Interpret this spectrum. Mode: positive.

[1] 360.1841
105.0699, int 297 C8H9+
119.0855, int 345 C9H11+
121.0647, int 205 C8H9O+
129.0698, int 155 C10H9+
131.0855, int 271 C10H11+
133.1012, int 178 C10H13+
143.0855, int 958 C11H11+
145.1012, int 329 C11H13+
147.0804, int 179 C10H11O+
147.1167, int 175 C11H15+
155.0854, int 169 C12H11+
157.1012, int 513 C12H13+
159.1168, int 147 C12H15+
175.1481, int 417 C13H19+
183.1169, int 308 C14H15+
185.1325, int 983 C14H17+
201.1273, int 194 C14H17O+
203.1431, int 1000 C14H19O+
217.1047, int 283 C14H17S+
221.1537, int 262 C14H21O2+
235.1151, int 183 C14H19OS+
342.1735, int 404 C17H28NO4S+ (H2O lost)
What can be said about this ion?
Tentative composition C17H30NO5S+. Confidence 0.50. RT = 7.8 min

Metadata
Organism or sample type: Solanum lycopersicum
Instrument: Q Exactive
Material: Roots
Method: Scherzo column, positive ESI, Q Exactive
Extract: methanol-water (1:1)
Data set: Tomato Endophyte Positive Mode
